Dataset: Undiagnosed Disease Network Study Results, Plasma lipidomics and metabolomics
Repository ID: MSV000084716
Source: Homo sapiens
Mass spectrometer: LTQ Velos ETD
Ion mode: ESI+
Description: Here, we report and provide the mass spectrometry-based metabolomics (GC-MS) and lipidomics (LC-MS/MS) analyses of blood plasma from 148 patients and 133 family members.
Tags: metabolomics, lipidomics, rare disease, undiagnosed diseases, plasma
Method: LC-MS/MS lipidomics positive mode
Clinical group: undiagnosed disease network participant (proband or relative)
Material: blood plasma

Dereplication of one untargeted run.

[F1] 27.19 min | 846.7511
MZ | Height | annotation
95.085 | 23 | C7H11+
97.101 | 8 | C7H13+
107.085 | 5 | C8H11+
109.101 | 15 | C8H13+
111.117 | 4 | C8H15+
121.101 | 11 | C9H13+
123.117 | 11 | C9H15+
135.117 | 12 | C10H15+
137.132 | 7 | C10H17+
149.132 | 6 | C11H17+
163.148 | 5 | C12H19+
219.211 | 4 | C16H27+
237.221 | 11 | C16H29O+
239.236 | 5 | C16H31O+
245.225 | 4 | C18H29+
263.237 | 14 | C18H31O+
265.252 | 7 | C18H33O+
547.471 | 33 | C35H63O4+
549.487 | 100 | C35H65O4+
573.487 | 68 | C37H65O4+
575.503 | 66 | C37H67O4+
601.518 | 32 | C39H69O4+
ID: Lipid: TG 50:3 (C53H96O6, [M+NH4]+). Sum composition; the individual chains are not resolved.

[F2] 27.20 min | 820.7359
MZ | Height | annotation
95.085 | 22 | C7H11+
97.101 | 7 | C7H13+
109.101 | 18 | C8H13+
111.116 | 6 | C8H15+
121.101 | 8 | C9H13+
123.117 | 14 | C9H15+
135.117 | 7 | C10H15+
137.132 | 8 | C10H17+
149.132 | 4 | C11H17+
211.205 | 12 | C14H27O+
239.236 | 10 | C16H31O+
245.225 | 4 | C18H29+
263.236 | 10 | C18H31O+
285.242 | 4 | C17H33O3+
313.273 | 7 | C19H37O3+
521.456 | 23 | C33H61O4+
523.471 | 95 | C33H63O4+
547.471 | 100 | C35H63O4+
549.487 | 30 | C35H65O4+
575.503 | 81 | C37H67O4+
577.518 | 8 | C37H69O4+
ID: triacylglycerol; TG 48:2; C51H94O6; [M+NH4]+. Sum composition; the individual chains are not resolved.

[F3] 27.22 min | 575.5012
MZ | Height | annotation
91.054 | 2 | C7H7+
93.069 | 7 | C7H9+
95.085 | 42 | C7H11+
97.101 | 9 | C7H13+
105.070 | 2 | C8H9+
107.085 | 7 | C8H11+
109.101 | 30 | C8H13+
111.116 | 4 | C8H15+
119.085 | 4 | C9H11+
121.101 | 13 | C9H13+
123.117 | 20 | C9H15+
133.101 | 7 | C10H13+
135.117 | 11 | C10H15+
137.132 | 10 | C10H17+
147.117 | 5 | C11H15+
149.132 | 7 | C11H17+
151.148 | 5 | C11H19+
161.132 | 6 | C12H17+
163.148 | 5 | C12H19+
165.164 | 2 | C12H21+
175.148 | 5 | C13H19+
177.163 | 3 | C13H21+
189.164 | 2 | C14H21+
239.237 | 11 | C16H31O+
245.226 | 6 | C18H29+
263.237 | 18 | C18H31O+
313.274 | 2 | C19H37O3+
575.503 | 100 | precursor
ID: Composition C37H67O4+; not identified further. Likely class: Glycerolipids.

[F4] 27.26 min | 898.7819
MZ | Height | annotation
93.070 | 6 | C7H9+
95.085 | 21 | C7H11+
97.101 | 7 | C7H13+
107.085 | 8 | C8H11+
109.101 | 16 | C8H13+
119.085 | 4 | C9H11+
121.101 | 16 | C9H13+
123.117 | 9 | C9H15+
133.101 | 7 | C10H13+
135.117 | 14 | C10H15+
137.132 | 4 | C10H17+
149.132 | 9 | C11H17+
161.133 | 4 | C12H17+
247.242 | 6 | C18H31+
261.221 | 7 | C18H29O+
263.236 | 14 | C18H31O+
265.252 | 16 | C18H33O+
337.274 | 4 | C21H37O3+
339.287 | 5 | 
575.499 | 5 | 
599.502 | 82 | C39H67O4+
601.518 | 100 | C39H69O4+
603.534 | 30 | C39H71O4+
625.519 | 4 | C41H69O4+
ID: Level 3: TG 54:5 | C57H100O6 | [M+NH4]+. Sum composition; the individual chains are not resolved.

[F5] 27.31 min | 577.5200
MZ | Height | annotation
93.070 | 5 | C7H9+
95.085 | 39 | C7H11+
96.088 | 3 | 
97.101 | 16 | C7H13+
107.085 | 5 | C8H11+
109.101 | 30 | C8H13+
110.104 | 2 | 
111.080 | 2 | C7H11O+
111.117 | 9 | C8H15+
121.101 | 16 | C9H13+
123.117 | 15 | C9H15+
125.132 | 3 | C9H17+
135.117 | 16 | C10H15+
137.132 | 7 | C10H17+
149.132 | 9 | C11H17+
151.148 | 5 | C11H19+
153.127 | 2 | C10H17O+
163.148 | 3 | C12H19+
165.164 | 4 | C12H21+
221.227 | 2 | C16H29+
239.237 | 12 | C16H31O+
240.241 | 2 | 
247.242 | 8 | C18H31+
265.253 | 18 | C18H33O+
266.256 | 2 | 
577.518 | 100 | precursor
ID: Composition C37H69O4+; not identified further. Likely class: Glycerolipids.

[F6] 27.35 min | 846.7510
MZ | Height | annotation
93.069 | 7 | C7H9+
95.085 | 22 | C7H11+
97.101 | 7 | C7H13+
107.085 | 6 | C8H11+
109.101 | 16 | C8H13+
121.101 | 12 | C9H13+
123.117 | 10 | C9H15+
135.117 | 9 | C10H15+
137.132 | 6 | C10H17+
149.132 | 6 | C11H17+
161.132 | 4 | C12H17+
163.148 | 10 | C12H19+
239.236 | 16 | C16H31O+
243.210 | 7 | C18H27+
261.221 | 11 | C18H29O+
263.237 | 5 | C18H31O+
313.273 | 24 | C19H37O3+
547.471 | 14 | C35H63O4+
549.487 | 34 | C35H65O4+
551.502 | 70 | C35H67O4+
573.487 | 100 | C37H65O4+
575.503 | 33 | C37H67O4+
577.517 | 9 | C37H69O4+
601.519 | 7 | C39H69O4+
ID: Level 3: TG 50:3 | C53H96O6 | [M+NH4]+. Only the total of carbons and double bonds is known.

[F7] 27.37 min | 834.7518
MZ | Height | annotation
95.085 | 33 | C7H11+
97.101 | 11 | C7H13+
107.085 | 4 | C8H11+
109.101 | 22 | C8H13+
111.117 | 7 | C8H15+
121.101 | 12 | C9H13+
123.117 | 15 | C9H15+
135.117 | 12 | C10H15+
137.132 | 10 | C10H17+
149.132 | 7 | C11H17+
151.148 | 5 | C11H19+
225.221 | 12 | C15H29O+
237.221 | 10 | C16H29O+
239.237 | 11 | C16H31O+
251.236 | 5 | C17H31O+
263.237 | 11 | C18H31O+
265.252 | 8 | C18H33O+
299.257 | 4 | C18H35O3+
313.274 | 5 | C19H37O3+
535.472 | 60 | C34H63O4+
537.487 | 91 | C34H65O4+
547.472 | 10 | C35H63O4+
549.487 | 34 | C35H65O4+
561.488 | 99 | C36H65O4+
563.503 | 54 | C36H67O4+
575.503 | 100 | C37H67O4+
577.517 | 7 | C37H69O4+
589.519 | 17 | C38H69O4+
ID: [M+NH4]+ of TG 49:2, C52H96O6 (rule-based lipid annotation). Sum composition; the individual chains are not resolved.

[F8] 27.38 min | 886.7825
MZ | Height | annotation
93.070 | 6 | C7H9+
95.085 | 23 | C7H11+
97.101 | 11 | C7H13+
107.085 | 5 | C8H11+
109.101 | 16 | C8H13+
121.101 | 14 | C9H13+
123.117 | 13 | C9H15+
135.117 | 13 | C10H15+
137.133 | 7 | C10H17+
149.132 | 12 | C11H17+
161.132 | 5 | C12H17+
163.148 | 5 | C12H19+
233.225 | 6 | C17H29+
245.226 | 4 | C18H29+
251.237 | 10 | C17H31O+
263.237 | 17 | C18H31O+
265.252 | 15 | C18H33O+
337.275 | 6 | C21H37O3+
339.287 | 5 | 
587.503 | 75 | C38H67O4+
589.518 | 100 | C38H69O4+
599.503 | 15 | C39H67O4+
601.519 | 73 | C39H69O4+
ID: triacylglycerol; TG 53:4; C56H100O6; [M+NH4]+. Only the total of carbons and double bonds is known.

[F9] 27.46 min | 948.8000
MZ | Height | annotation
341.301 | 9 | 
603.532 | 100 | C39H71O4+
627.533 | 58 | C41H71O4+
647.485 | 18 | 
649.533 | 9 | 
651.548 | 7 | 
913.787 | 4 | 
931.781 | 51 | 
ID: C61H106NO6+; most likely C61H102O6 as [M+NH4]+. No structure assigned.

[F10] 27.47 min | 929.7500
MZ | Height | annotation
95.085 | 2 | C7H11+
109.101 | 1 | C8H13+
121.101 | 1 | C9H13+
135.117 | 1 | C10H15+
265.252 | 1 | C18H33O+
327.229 | 1 | C20H32NaO2+
339.289 | 2 | C21H39O3+
353.245 | 2 | C22H34NaO2+
575.504 | 1 | C37H67O4+
577.519 | 6 | C37H69O4+
578.522 | 2 | 
597.485 | 1 | 
599.501 | 6 | 
600.505 | 2 | 
603.534 | 3 | C39H71O4+
604.538 | 1 | 
625.518 | 11 | 
626.522 | 4 | 
627.534 | 1 | C41H71O4+
647.501 | 17 | 
648.504 | 6 | 
649.516 | 2 | 
651.534 | 6 | C43H71O4+
652.538 | 2 | 
673.516 | 12 | C43H70NaO4+
674.520 | 4 | 
929.757 | 100 | precursor
ID: Ion formula probably C59H102NaO6+.

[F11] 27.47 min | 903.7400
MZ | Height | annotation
95.085 | 1 | C7H11+
109.101 | 1 | C8H13+
121.101 | 1 | C9H13+
135.117 | 1 | C10H15+
203.179 | 1 | C15H23+
239.236 | 1 | C16H31O+
265.252 | 1 | C18H33O+
313.273 | 2 | C19H37O3+
327.229 | 3 | C20H32NaO2+
339.289 | 3 | C21H39O3+
551.504 | 1 | C35H67O4+
573.484 | 1 | 
575.504 | 1 | C37H67O4+
577.518 | 10 | C37H69O4+
578.522 | 3 | 
597.486 | 1 | 
599.501 | 14 | 
600.505 | 4 | 
601.519 | 1 | C39H69O4+
619.470 | 1 | C39H64NaO4+
621.485 | 11 | 
622.489 | 4 | 
623.501 | 1 | 
625.518 | 6 | 
626.522 | 2 | 
647.500 | 17 | C41H68NaO4+
648.504 | 5 | 
903.741 | 100 | precursor
ID: C57H100NaO6+; most likely C57H100O6 as [M+Na]+. No structure assigned. Likely class: Glycerolipids.

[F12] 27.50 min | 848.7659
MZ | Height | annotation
95.085 | 16 | C7H11+
97.101 | 8 | C7H13+
109.101 | 11 | C8H13+
111.116 | 5 | C8H15+
121.101 | 9 | C9H13+
123.117 | 6 | C9H15+
135.117 | 10 | C10H15+
137.132 | 4 | C10H17+
149.132 | 5 | C11H17+
237.221 | 10 | C16H29O+
239.237 | 6 | C16H31O+
247.242 | 4 | C18H31+
265.252 | 15 | C18H33O+
549.487 | 100 | C35H65O4+
575.503 | 64 | C37H67O4+
577.518 | 57 | C37H69O4+
603.534 | 19 | C39H71O4+
ID: [M+NH4]+ of TG 50:2, C53H98O6 (rule-based lipid annotation). Sum composition; the individual chains are not resolved.

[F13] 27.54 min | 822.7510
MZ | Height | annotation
95.085 | 12 | C7H11+
97.101 | 6 | C7H13+
109.101 | 9 | C8H13+
121.101 | 4 | C9H13+
123.117 | 7 | C9H15+
135.116 | 5 | C10H15+
137.132 | 6 | C10H17+
211.205 | 7 | C14H27O+
239.237 | 10 | C16H31O+
265.252 | 10 | C18H33O+
523.471 | 57 | C33H63O4+
549.487 | 100 | C35H65O4+
551.502 | 21 | C35H67O4+
577.518 | 49 | C37H69O4+
ID: Lipid: TG 48:1 (C51H96O6, [M+NH4]+). Sum composition; the individual chains are not resolved.

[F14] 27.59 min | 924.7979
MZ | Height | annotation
91.054 | 24 | C7H7+
93.069 | 15 | C7H9+
95.085 | 32 | C7H11+
105.070 | 21 | C8H9+
107.085 | 12 | C8H11+
109.101 | 22 | C8H13+
117.070 | 17 | C9H9+
119.085 | 25 | C9H11+
121.101 | 22 | C9H13+
123.117 | 13 | C9H15+
131.085 | 21 | C10H11+
133.101 | 27 | C10H13+
135.117 | 16 | C10H15+
147.117 | 15 | C11H15+
171.117 | 13 | C13H15+
203.179 | 43 | C15H23+
265.252 | 12 | C18H33O+
269.226 | 20 | C20H29+
287.236 | 12 | C20H31O+
337.273 | 23 | C21H37O3+
339.289 | 19 | C21H39O3+
341.305 | 32 | C21H41O3+
577.518 | 28 | C37H69O4+
603.534 | 100 | C39H71O4+
623.503 | 18 | C41H67O4+
625.518 | 24 | C41H69O4+
627.533 | 18 | C41H71O4+
651.534 | 14 | C43H71O4+
ID: Lipid: TG 56:6 (C59H102O6, [M+NH4]+).

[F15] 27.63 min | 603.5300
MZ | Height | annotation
93.070 | 20 | C7H9+
95.085 | 91 | C7H11+
96.089 | 15 | 
97.101 | 35 | C7H13+
107.085 | 23 | C8H11+
109.101 | 60 | C8H13+
110.104 | 11 | 
111.117 | 18 | C8H15+
121.101 | 55 | C9H13+
122.104 | 9 | 
123.117 | 32 | C9H15+
133.101 | 9 | C10H13+
135.117 | 56 | C10H15+
136.120 | 10 | 
137.132 | 15 | C10H17+
149.132 | 29 | C11H17+
151.148 | 11 | C11H19+
153.127 | 8 | C10H17O+
161.132 | 7 | C12H17+
163.148 | 15 | C12H19+
165.164 | 8 | C12H21+
247.242 | 18 | C18H31+
263.237 | 14 | C18H31O+
264.240 | 13 | 
265.253 | 33 | C18H33O+
266.256 | 10 | 
546.496 | 8 | 
603.531 | 100 | precursor
ID: Composition C39H71O4+; not identified further. Likely class: Glycerolipids.

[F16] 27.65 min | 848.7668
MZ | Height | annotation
95.085 | 14 | C7H11+
97.101 | 5 | C7H13+
109.101 | 10 | C8H13+
121.101 | 5 | C9H13+
123.117 | 8 | C9H15+
135.117 | 4 | C10H15+
137.132 | 4 | C10H17+
239.237 | 11 | C16H31O+
263.237 | 7 | C18H31O+
265.252 | 6 | C18H33O+
313.273 | 5 | C19H37O3+
549.487 | 37 | C35H65O4+
551.503 | 47 | C35H67O4+
575.503 | 100 | C37H67O4+
577.518 | 23 | C37H69O4+
603.533 | 6 | C39H71O4+
ID: [M+NH4]+ of TG 50:2, C53H98O6 (rule-based lipid annotation).

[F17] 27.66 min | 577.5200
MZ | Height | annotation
93.070 | 8 | C7H9+
95.085 | 61 | C7H11+
96.088 | 4 | 
97.101 | 25 | C7H13+
107.085 | 9 | C8H11+
109.101 | 44 | C8H13+
110.104 | 3 | 
111.117 | 11 | C8H15+
121.101 | 24 | C9H13+
123.117 | 22 | C9H15+
125.132 | 3 | C9H17+
135.117 | 25 | C10H15+
137.132 | 11 | C10H17+
139.112 | 3 | C9H15O+
149.132 | 13 | C11H17+
151.148 | 6 | C11H19+
153.127 | 3 | C10H17O+
163.148 | 5 | C12H19+
165.164 | 5 | C12H21+
177.163 | 2 | C13H21+
221.226 | 3 | C16H29+
239.237 | 14 | C16H31O+
247.242 | 11 | C18H31+
264.240 | 3 | 
265.252 | 20 | C18H33O+
577.517 | 100 | precursor
ID: Composition C37H69O4+; not identified further.

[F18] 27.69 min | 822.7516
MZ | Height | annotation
95.085 | 15 | C7H11+
97.101 | 5 | C7H13+
109.101 | 11 | C8H13+
111.117 | 5 | C8H15+
121.101 | 5 | C9H13+
123.117 | 8 | C9H15+
135.117 | 5 | C10H15+
211.205 | 7 | C14H27O+
239.236 | 11 | C16H31O+
265.253 | 7 | C18H33O+
313.274 | 5 | C19H37O3+
523.471 | 57 | C33H63O4+
549.487 | 100 | C35H65O4+
551.503 | 29 | C35H67O4+
577.518 | 46 | C37H69O4+
ID: triacylglycerol; TG 48:1; C51H96O6; [M+NH4]+.

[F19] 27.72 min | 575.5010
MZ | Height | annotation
91.054 | 4 | C7H7+
93.069 | 12 | C7H9+
95.085 | 72 | C7H11+
97.101 | 16 | C7H13+
105.070 | 4 | C8H9+
107.085 | 11 | C8H11+
109.101 | 49 | C8H13+
111.117 | 7 | C8H15+
119.085 | 6 | C9H11+
121.101 | 21 | C9H13+
123.117 | 32 | C9H15+
133.101 | 9 | C10H13+
135.117 | 16 | C10H15+
137.132 | 17 | C10H17+
147.117 | 9 | C11H15+
149.132 | 11 | C11H17+
151.148 | 7 | C11H19+
161.132 | 9 | C12H17+
163.148 | 8 | C12H19+
165.163 | 3 | C12H21+
175.148 | 8 | C13H19+
177.164 | 3 | C13H21+
189.163 | 3 | C14H21+
239.236 | 13 | C16H31O+
245.226 | 9 | C18H29+
263.237 | 26 | C18H31O+
313.273 | 5 | C19H37O3+
575.503 | 100 | precursor
ID: Composition C37H67O4+; not identified further.

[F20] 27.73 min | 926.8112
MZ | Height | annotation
91.054 | 6 | C7H7+
93.069 | 12 | C7H9+
95.085 | 37 | C7H11+
97.101 | 12 | C7H13+
107.085 | 14 | C8H11+
109.101 | 28 | C8H13+
119.085 | 7 | C9H11+
121.101 | 28 | C9H13+
123.117 | 12 | C9H15+
133.101 | 8 | C10H13+
135.117 | 25 | C10H15+
147.117 | 7 | C11H15+
149.132 | 11 | C11H17+
161.133 | 6 | C12H17+
163.148 | 9 | C12H19+
177.164 | 6 | C13H21+
247.242 | 8 | C18H31+
265.252 | 19 | C18H33O+
289.252 | 15 | C20H33O+
339.289 | 15 | C21H39O3+
577.516 | 10 | C37H69O4+
599.504 | 8 | C39H67O4+
601.519 | 19 | C39H69O4+
603.535 | 58 | C39H71O4+
625.518 | 7 | C41H69O4+
627.534 | 100 | C41H71O4+
629.550 | 35 | C41H73O4+
653.547 | 7 | C43H73O4+
ID: [M+NH4]+ of TG 56:5, C59H104O6 (rule-based lipid annotation).

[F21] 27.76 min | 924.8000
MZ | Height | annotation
311.264 | 5 | 
577.591 | 55 | C39H77O2+
579.548 | 100 | C41H71O+
603.575 | 12 | C43H73N+•
605.559 | 7 | 
623.523 | 15 | C38H71O6+
625.526 | 8 | 
651.555 | 21 | C40H75O6+
907.811 | 45 | 
ID: Ion formula probably C59H106NO6+.

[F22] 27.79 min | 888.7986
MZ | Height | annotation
95.085 | 16 | C7H11+
97.101 | 7 | C7H13+
109.101 | 11 | C8H13+
111.117 | 4 | C8H15+
121.101 | 10 | C9H13+
123.117 | 7 | C9H15+
135.117 | 10 | C10H15+
149.132 | 6 | C11H17+
247.242 | 5 | C18H31+
251.237 | 5 | C17H31O+
263.237 | 5 | C18H31O+
265.252 | 16 | C18H33O+
339.289 | 5 | C21H39O3+
575.504 | 7 | C37H67O4+
589.519 | 100 | C38H69O4+
591.534 | 29 | C38H71O4+
601.519 | 25 | C39H69O4+
603.534 | 39 | C39H71O4+
615.534 | 5 | C40H71O4+
ID: Level 3: TG 53:3 | C56H102O6 | [M+NH4]+. Sum composition; the individual chains are not resolved.
